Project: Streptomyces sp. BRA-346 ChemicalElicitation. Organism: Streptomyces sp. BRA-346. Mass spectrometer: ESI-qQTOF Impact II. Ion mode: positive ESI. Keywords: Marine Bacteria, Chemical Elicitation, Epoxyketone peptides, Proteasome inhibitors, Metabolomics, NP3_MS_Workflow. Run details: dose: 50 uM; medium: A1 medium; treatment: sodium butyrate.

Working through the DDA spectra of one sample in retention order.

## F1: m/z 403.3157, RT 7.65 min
367.295:100[C21H39N2O3+ (2 H2O lost)] 368.298:20 160.169:15[C9H22NO+] 349.284:14[C21H37N2O2+ (3 H2O lost)] 142.159:13[C9H20N+] 369.275:11[C20H37N2O4+ (CH6O lost)] 86.096:10[C5H12N+] 211.181:4[C12H23N2O+] 229.192:4[C12H25N2O2+]
Which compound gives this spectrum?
Level 4: C21H42N2O5 | [M+H]+.

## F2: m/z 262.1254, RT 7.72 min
162.037:100[C9H8NS+] 163.045:95[C9H9NS+•] 180.047:69[C9H10NOS+ (C6H10 lost)] 262.125:37[C15H20NOS+ precursor] 130.064:31[C9H8N+] 245.121:17 118.065:8[C8H8N+] 91.054:7[C7H7+] 181.049:6 83.085:5[C6H11+] 164.048:5 55.054:5[C4H7+] 128.050:5[C9H6N+] 84.091:5 131.074:4 216.140:4
What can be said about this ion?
Level 4: C15H20NOS+.

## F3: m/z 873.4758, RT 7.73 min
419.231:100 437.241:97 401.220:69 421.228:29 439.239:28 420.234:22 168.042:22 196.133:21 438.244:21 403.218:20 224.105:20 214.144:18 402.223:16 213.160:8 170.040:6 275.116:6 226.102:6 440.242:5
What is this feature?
Not annotated.

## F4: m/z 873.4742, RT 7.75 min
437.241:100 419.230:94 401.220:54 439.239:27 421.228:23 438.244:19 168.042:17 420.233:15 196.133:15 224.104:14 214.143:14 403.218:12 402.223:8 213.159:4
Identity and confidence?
Unknown.

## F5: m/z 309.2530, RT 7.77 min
210.149:100[C12H20NO2+ (C6H13N lost)] 309.253:38[C18H33N2O2+ precursor] 100.076:23[C5H10NO+] 128.071:11[C6H10NO2+] 111.044:9[C6H7O2+] 182.154:7[C11H20NO+] 211.152:7 209.165:5[C12H21N2O+]
Annotation?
Likely formula C18H32N2O2 ([M+H]+, ion C18H33N2O2+). Estimated probability 0.96.
Chance of each structure for C18H32N2O2 [M+H]+: N,N'-dicyclohexylhexanediamide, O=C(CCCCC(=O)NC1CCCCC1)NC1CCCCC1: 48%; N,N'-bis[(E)-hex-1-enyl]hexanediamide, CCCCC=CNC(=O)CCCCC(=O)NC=CCCCC: 3%; none of these: 49%

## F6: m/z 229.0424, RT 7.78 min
144.044:100[C9H6NO+ (C3H3NS lost)] 116.049:32[C8H6N+] 86.006:22[C3H4NS+] 89.039:19[C7H5+] 145.048:6
Identity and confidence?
Likely formula C12H8N2OS ([M+H]+, ion C12H9N2OS+). Class: Indoles and derivatives. Estimated probability 0.99.
Chance of each structure for C12H8N2OS [M+H]+: Indothiazinone, O=C(c1nccs1)c1c[nH]c2ccccc12: 30%; O=C(c1cncs1)c1c[nH]c2ccccc12 (in silico): 6%; none of these: 64%

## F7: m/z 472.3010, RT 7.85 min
245.150:100[C11H21N2O4+] 139.076:82[C8H11O2+] 150.091:81[C9H12NO+] 130.050:69[C5H8NO3+] 172.061:42[C7H10NO4+] 454.288:39[C23H40N3O6+ (H2O lost)] 151.077:22 156.103:19 123.117:18[C9H15+] 367.205:15 81.069:14[C6H9+] 455.290:13 123.081:12[C8H11O+] 209.127:11 314.173:10 121.064:10[C8H9O+] 189.088:9[C7H13N2O4+] 111.081:9[C7H11O+]
What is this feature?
Likely formula C23H41N3O7 ([M+H]+, ion C23H42N3O7+). Estimated probability 0.92.

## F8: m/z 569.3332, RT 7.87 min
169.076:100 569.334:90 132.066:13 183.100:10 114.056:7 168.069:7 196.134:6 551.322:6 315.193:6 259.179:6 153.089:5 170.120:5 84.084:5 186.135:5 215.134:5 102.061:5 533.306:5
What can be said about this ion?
Unknown.
